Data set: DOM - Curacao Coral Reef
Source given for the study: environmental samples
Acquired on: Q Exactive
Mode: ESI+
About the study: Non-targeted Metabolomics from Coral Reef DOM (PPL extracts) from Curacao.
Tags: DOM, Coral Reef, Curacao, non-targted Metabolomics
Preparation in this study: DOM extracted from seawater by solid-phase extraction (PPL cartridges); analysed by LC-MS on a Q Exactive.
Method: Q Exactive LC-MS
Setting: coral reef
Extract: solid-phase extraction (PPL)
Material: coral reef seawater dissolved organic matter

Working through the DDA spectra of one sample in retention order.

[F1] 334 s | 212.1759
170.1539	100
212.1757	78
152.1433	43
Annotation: Ion C11H22N3O+, likely [M+H]+ of C11H21N3O; structure open.
Fragment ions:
- 152.1433: C10H18N+ loss of CH4N2O
- 170.1539: C10H20NO+ loss of CH2N2
- 212.1757: C11H22N3O+ precursor

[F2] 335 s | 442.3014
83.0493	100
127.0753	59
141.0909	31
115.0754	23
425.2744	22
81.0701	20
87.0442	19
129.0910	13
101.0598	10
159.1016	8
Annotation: Ion C20H44NO9+, likely [M+NH4]+ of C20H40O9; structure open.
Fragment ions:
- 81.0701: C6H9+
- 83.0493: C5H7O+
- 87.0442: C4H7O2+
- 101.0598: C5H9O2+
- 115.0754: C6H11O2+
- 127.0753: C7H11O2+
- 129.0910: C7H13O2+
- 141.0909: C8H13O2+
- 159.1016: C8H15O3+
- 425.2744: C20H41O9+ loss of NH3

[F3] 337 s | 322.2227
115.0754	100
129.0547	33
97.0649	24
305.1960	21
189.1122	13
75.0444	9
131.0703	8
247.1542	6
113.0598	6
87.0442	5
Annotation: Ion C15H32NO6+, likely [M+NH4]+ of C15H28O6; structure open.
Fragment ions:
- 75.0444: C3H7O2+
- 87.0442: C4H7O2+
- 97.0649: C6H9O+
- 113.0598: C6H9O2+
- 115.0754: C6H11O2+
- 129.0547: C6H9O3+
- 131.0703: C6H11O3+
- 189.1122: C9H17O4+
- 247.1542: C12H23O5+ loss of C3H9NO
- 305.1960: C15H29O6+ loss of NH3

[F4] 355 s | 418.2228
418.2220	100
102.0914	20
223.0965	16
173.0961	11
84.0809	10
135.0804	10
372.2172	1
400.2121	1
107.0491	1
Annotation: Ion formula C23H32NO6+; adduct and structure open.
Fragment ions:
- 84.0809: C5H10N+
- 102.0914: C5H12NO+
- 107.0491: C7H7O+
- 135.0804: C9H11O+
- 173.0961: C12H13O+
- 223.0965: C12H15O4+
- 372.2172: C22H30NO4+ loss of CH2O2
- 400.2121: C23H30NO5+ loss of H2O
- 418.2220: C23H32NO6+ precursor

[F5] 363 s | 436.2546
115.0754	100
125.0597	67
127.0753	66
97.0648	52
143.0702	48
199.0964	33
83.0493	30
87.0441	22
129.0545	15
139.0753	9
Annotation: Ion C20H38NO9+, likely [M+NH4]+ of C20H34O9; structure open.
Fragment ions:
- 83.0493: C5H7O+
- 87.0441: C4H7O2+
- 97.0648: C6H9O+
- 115.0754: C6H11O2+
- 125.0597: C7H9O2+
- 127.0753: C7H11O2+
- 129.0545: C6H9O3+
- 139.0753: C8H11O2+
- 143.0702: C7H11O3+
- 199.0964: C10H15O4+

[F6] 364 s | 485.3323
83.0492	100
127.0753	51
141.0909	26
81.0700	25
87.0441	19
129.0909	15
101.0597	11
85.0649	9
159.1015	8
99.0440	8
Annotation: Ion C23H49O10+, likely [M+H]+ of C23H48O10; structure open.
Fragment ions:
- 81.0700: C6H9+
- 83.0492: C5H7O+
- 85.0649: C5H9O+
- 87.0441: C4H7O2+
- 99.0440: C5H7O2+
- 101.0597: C5H9O2+
- 127.0753: C7H11O2+
- 129.0909: C7H13O2+
- 141.0909: C8H13O2+
- 159.1015: C8H15O3+

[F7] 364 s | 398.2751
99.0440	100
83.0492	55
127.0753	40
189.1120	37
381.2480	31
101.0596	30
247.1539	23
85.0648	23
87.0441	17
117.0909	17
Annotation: Ion C18H40NO8+, likely [M+NH4]+ of C18H36O8; structure open.
Fragment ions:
- 83.0492: C5H7O+
- 85.0648: C5H9O+
- 87.0441: C4H7O2+
- 99.0440: C5H7O2+
- 101.0596: C5H9O2+
- 117.0909: C6H13O2+
- 127.0753: C7H11O2+
- 189.1120: C9H17O4+
- 381.2480: C18H37O8+ loss of NH3

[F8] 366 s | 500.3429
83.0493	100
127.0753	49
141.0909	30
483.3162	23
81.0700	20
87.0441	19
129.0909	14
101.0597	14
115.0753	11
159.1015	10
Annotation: Ion C23H50NO10+, likely [M+NH4]+ of C23H46O10; structure open.
Fragment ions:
- 81.0700: C6H9+
- 83.0493: C5H7O+
- 87.0441: C4H7O2+
- 101.0597: C5H9O2+
- 115.0753: C6H11O2+
- 127.0753: C7H11O2+
- 129.0909: C7H13O2+
- 141.0909: C8H13O2+
- 159.1015: C8H15O3+
- 483.3162: C23H47O10+ loss of NH3

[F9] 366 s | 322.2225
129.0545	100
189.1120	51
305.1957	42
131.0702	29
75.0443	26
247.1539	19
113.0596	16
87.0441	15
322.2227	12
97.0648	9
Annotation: Ion C15H32NO6+, likely [M+NH4]+ of C15H28O6; structure open.
Fragment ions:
- 75.0443: C3H7O2+
- 87.0441: C4H7O2+
- 97.0648: C6H9O+
- 113.0596: C6H9O2+
- 129.0545: C6H9O3+
- 131.0702: C6H11O3+
- 189.1120: C9H17O4+
- 247.1539: C12H23O5+ loss of C3H9NO
- 305.1957: C15H29O6+ loss of NH3
- 322.2227: C15H32NO6+ precursor

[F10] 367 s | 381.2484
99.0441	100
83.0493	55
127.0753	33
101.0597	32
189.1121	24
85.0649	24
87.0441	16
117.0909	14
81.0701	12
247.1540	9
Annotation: Ion C18H37O8+, likely [M+H]+ of C18H36O8; structure open.
Fragment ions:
- 81.0701: C6H9+
- 83.0493: C5H7O+
- 85.0649: C5H9O+
- 87.0441: C4H7O2+
- 99.0441: C5H7O2+
- 101.0597: C5H9O2+
- 117.0909: C6H13O2+
- 127.0753: C7H11O2+
- 189.1121: C9H17O4+
- 247.1540: C12H23O5+

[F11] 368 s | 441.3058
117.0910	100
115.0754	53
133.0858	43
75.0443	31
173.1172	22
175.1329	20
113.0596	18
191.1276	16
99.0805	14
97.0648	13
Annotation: Ion C21H45O9+, likely [M+H]+ of C21H44O9; structure open.
Fragment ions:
- 75.0443: C3H7O2+
- 97.0648: C6H9O+
- 99.0805: C6H11O+
- 113.0596: C6H9O2+
- 115.0754: C6H11O2+
- 117.0910: C6H13O2+
- 133.0858: C6H13O3+
- 173.1172: C9H17O3+
- 175.1329: C9H19O3+
- 191.1276: C9H19O4+

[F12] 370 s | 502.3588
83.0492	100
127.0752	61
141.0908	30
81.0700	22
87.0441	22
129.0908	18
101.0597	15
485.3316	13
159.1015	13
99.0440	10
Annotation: Ion C23H52NO10+, likely [M+NH4]+ of C23H48O10; structure open.
Fragment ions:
- 81.0700: C6H9+
- 83.0492: C5H7O+
- 87.0441: C4H7O2+
- 99.0440: C5H7O2+
- 101.0597: C5H9O2+
- 127.0752: C7H11O2+
- 129.0908: C7H13O2+
- 141.0908: C8H13O2+
- 159.1015: C8H15O3+
- 485.3316: C23H49O10+ loss of NH3

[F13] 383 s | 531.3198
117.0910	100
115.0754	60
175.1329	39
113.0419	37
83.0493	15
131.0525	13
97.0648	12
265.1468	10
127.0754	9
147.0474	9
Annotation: Ion C23H46F3N4O4S+; neutral C23H45F3N4O4S, RDBE 2; structure open.
Fragment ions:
- 83.0493: C5H7O+
- 97.0648: C6H9O+
- 113.0419: C6H9S+
- 115.0754: C6H11O2+
- 117.0910: C6H13O2+
- 127.0754: C7H11O2+
- 131.0525: C6H11OS+
- 175.1329: C9H19O3+

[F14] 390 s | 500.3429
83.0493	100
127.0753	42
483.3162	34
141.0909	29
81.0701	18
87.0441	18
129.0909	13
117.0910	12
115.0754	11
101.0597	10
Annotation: Ion C23H50NO10+, likely [M+NH4]+ of C23H46O10; structure open.
Fragment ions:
- 81.0701: C6H9+
- 83.0493: C5H7O+
- 87.0441: C4H7O2+
- 101.0597: C5H9O2+
- 115.0754: C6H11O2+
- 117.0910: C6H13O2+
- 127.0753: C7H11O2+
- 129.0909: C7H13O2+
- 141.0909: C8H13O2+
- 483.3162: C23H47O10+ loss of NH3

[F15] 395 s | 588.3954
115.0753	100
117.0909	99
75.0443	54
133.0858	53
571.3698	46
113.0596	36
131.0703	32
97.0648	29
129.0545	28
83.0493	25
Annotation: Ion C27H58NO12+, likely [M+NH4]+ of C27H54O12; structure open.
Fragment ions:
- 75.0443: C3H7O2+
- 83.0493: C5H7O+
- 97.0648: C6H9O+
- 113.0596: C6H9O2+
- 115.0753: C6H11O2+
- 117.0909: C6H13O2+
- 129.0545: C6H9O3+
- 131.0703: C6H11O3+
- 133.0858: C6H13O3+
- 571.3698: C27H55O12+ loss of NH3

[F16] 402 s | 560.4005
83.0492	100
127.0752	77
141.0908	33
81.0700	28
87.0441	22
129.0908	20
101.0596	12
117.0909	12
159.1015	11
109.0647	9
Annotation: Ion C26H58NO11+, likely [M+NH4]+ of C26H54O11; structure open.
Fragment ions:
- 81.0700: C6H9+
- 83.0492: C5H7O+
- 87.0441: C4H7O2+
- 101.0596: C5H9O2+
- 109.0647: C7H9O+
- 117.0909: C6H13O2+
- 127.0752: C7H11O2+
- 129.0908: C7H13O2+
- 141.0908: C8H13O2+
- 159.1015: C8H15O3+

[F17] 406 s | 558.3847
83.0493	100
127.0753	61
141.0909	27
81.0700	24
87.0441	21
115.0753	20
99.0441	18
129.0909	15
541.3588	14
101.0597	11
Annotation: Ion C26H56NO11+, likely [M+NH4]+ of C26H52O11; structure open.
Fragment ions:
- 81.0700: C6H9+
- 83.0493: C5H7O+
- 87.0441: C4H7O2+
- 99.0441: C5H7O2+
- 101.0597: C5H9O2+
- 115.0753: C6H11O2+
- 127.0753: C7H11O2+
- 129.0909: C7H13O2+
- 141.0909: C8H13O2+
- 541.3588: C26H53O11+ loss of NH3

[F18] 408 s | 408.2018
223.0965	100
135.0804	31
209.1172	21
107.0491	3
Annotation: Ion C21H30NO7+, likely [M+NH4]+ of C21H26O7; structure open. Class: Benzene and substituted derivatives.
Fragment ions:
- 135.0804: C9H11O+
- 209.1172: C12H17O3+
- 223.0965: C12H15O4+
Ranked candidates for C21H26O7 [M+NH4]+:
- CC(C)(c1ccc(OCC(O)CO)cc1)c1ccc(OCC(O)C(=O)O)cc1 (in silico) (0.23)
- not listed (0.77)

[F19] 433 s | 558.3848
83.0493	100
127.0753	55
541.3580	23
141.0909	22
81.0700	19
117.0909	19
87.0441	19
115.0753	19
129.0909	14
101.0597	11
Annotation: Ion C26H56NO11+, likely [M+NH4]+ of C26H52O11; structure open.
Fragment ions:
- 81.0700: C6H9+
- 83.0493: C5H7O+
- 87.0441: C4H7O2+
- 101.0597: C5H9O2+
- 115.0753: C6H11O2+
- 117.0909: C6H13O2+
- 127.0753: C7H11O2+
- 129.0909: C7H13O2+
- 141.0909: C8H13O2+
- 541.3580: C26H53O11+ loss of NH3

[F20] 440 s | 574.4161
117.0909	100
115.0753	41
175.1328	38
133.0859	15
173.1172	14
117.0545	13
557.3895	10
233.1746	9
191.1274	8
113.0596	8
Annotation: Ion C27H60NO11+, likely [M+NH4]+ of C27H56O11; structure open.
Fragment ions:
- 113.0596: C6H9O2+
- 115.0753: C6H11O2+
- 117.0545: C5H9O3+
- 117.0909: C6H13O2+
- 133.0859: C6H13O3+
- 173.1172: C9H17O3+
- 175.1328: C9H19O3+
- 191.1274: C9H19O4+
- 233.1746: C12H25O4+
- 557.3895: C27H57O11+ loss of NH3

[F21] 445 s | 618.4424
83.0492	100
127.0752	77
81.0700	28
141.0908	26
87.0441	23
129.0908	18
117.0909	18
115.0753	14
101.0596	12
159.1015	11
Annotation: Ion C29H64NO12+, likely [M+NH4]+ of C29H60O12; structure open.
Fragment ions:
- 81.0700: C6H9+
- 83.0492: C5H7O+
- 87.0441: C4H7O2+
- 101.0596: C5H9O2+
- 115.0753: C6H11O2+
- 117.0909: C6H13O2+
- 127.0752: C7H11O2+
- 129.0908: C7H13O2+
- 141.0908: C8H13O2+
- 159.1015: C8H15O3+

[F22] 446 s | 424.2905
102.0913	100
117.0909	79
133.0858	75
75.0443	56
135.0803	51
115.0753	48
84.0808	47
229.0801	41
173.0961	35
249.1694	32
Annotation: Ion formula C20H42NO8+; adduct and structure open.
Fragment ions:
- 75.0443: C3H7O2+
- 115.0753: C6H11O2+
- 117.0909: C6H13O2+
- 133.0858: C6H13O3+
- 135.0803: C9H11O+
- 173.0961: C12H13O+
- 249.1694: C12H25O5+

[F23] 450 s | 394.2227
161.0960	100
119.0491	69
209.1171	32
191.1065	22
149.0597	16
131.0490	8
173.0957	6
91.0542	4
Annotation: Ion formula C21H32NO6+; adduct and structure open.
Fragment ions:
- 91.0542: C7H7+
- 119.0491: C8H7O+
- 131.0490: C9H7O+
- 149.0597: C9H9O2+
- 161.0960: C11H13O+
- 173.0957: C12H13O+
- 191.1065: C12H15O2+
- 209.1171: C12H17O3+

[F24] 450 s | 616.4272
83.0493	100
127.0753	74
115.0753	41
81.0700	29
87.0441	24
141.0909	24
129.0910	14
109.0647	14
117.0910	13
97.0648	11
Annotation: Ion C29H62NO12+, likely [M+NH4]+ of C29H58O12; structure open.
Fragment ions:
- 81.0700: C6H9+
- 83.0493: C5H7O+
- 87.0441: C4H7O2+
- 97.0648: C6H9O+
- 109.0647: C7H9O+
- 115.0753: C6H11O2+
- 117.0910: C6H13O2+
- 127.0753: C7H11O2+
- 129.0910: C7H13O2+
- 141.0909: C8H13O2+

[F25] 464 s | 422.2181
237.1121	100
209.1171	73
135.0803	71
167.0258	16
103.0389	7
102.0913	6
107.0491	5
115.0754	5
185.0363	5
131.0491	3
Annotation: Ion C22H32NO7+, likely [M+NH4]+ of C22H28O7; structure open.
Fragment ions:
- 103.0389: C4H7O3+
- 107.0491: C7H7O+
- 115.0754: C6H11O2+
- 135.0803: C9H11O+
- 209.1171: C12H17O3+
- 237.1121: C13H17O4+
Ranked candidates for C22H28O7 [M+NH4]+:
- CC(C)(c1ccc(OCC(O)CO)cc1)c1ccc(OCC(O)COC=O)cc1 (in silico) (0.19)
- CC(C)(c1ccc(OCC(O)CO)cc1)c1ccc(OCC(CO)OC=O)cc1 (in silico) (0.03)
- not listed (0.78)

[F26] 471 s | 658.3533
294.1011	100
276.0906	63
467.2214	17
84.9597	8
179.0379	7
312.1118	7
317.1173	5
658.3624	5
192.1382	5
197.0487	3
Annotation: No annotation.

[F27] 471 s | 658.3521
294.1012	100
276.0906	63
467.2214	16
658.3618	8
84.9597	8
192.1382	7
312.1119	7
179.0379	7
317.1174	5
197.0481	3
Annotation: Not annotated.

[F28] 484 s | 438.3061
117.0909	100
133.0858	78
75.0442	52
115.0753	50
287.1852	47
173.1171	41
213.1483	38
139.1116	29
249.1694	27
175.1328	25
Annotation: Ion C21H44NO8+, likely [M+NH4]+ of C21H40O8; structure open.
Fragment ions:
- 75.0442: C3H7O2+
- 115.0753: C6H11O2+
- 117.0909: C6H13O2+
- 133.0858: C6H13O3+
- 139.1116: C9H15O+
- 173.1171: C9H17O3+
- 175.1328: C9H19O3+
- 213.1483: C12H21O3+
- 249.1694: C12H25O5+

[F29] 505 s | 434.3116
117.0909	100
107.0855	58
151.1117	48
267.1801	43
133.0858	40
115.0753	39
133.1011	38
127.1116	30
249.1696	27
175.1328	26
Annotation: Ion C22H44NO7+, likely [M+NH4]+ of C22H40O7; structure open.
Fragment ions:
- 107.0855: C8H11+
- 115.0753: C6H11O2+
- 117.0909: C6H13O2+
- 127.1116: C8H15O+
- 133.0858: C6H13O3+
- 133.1011: C10H13+
- 151.1117: C10H15O+
- 175.1328: C9H19O3+
- 249.1696: C12H25O5+
- 267.1801: C12H27O6+

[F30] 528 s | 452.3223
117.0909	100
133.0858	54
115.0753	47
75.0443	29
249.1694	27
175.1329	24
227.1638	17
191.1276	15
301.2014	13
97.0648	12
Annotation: Ion C22H46NO8+, likely [M+NH4]+ of C22H42O8; structure open.
Fragment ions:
- 75.0443: C3H7O2+
- 97.0648: C6H9O+
- 115.0753: C6H11O2+
- 117.0909: C6H13O2+
- 133.0858: C6H13O3+
- 175.1329: C9H19O3+
- 191.1276: C9H19O4+
- 227.1638: C13H23O3+
- 249.1694: C12H25O5+
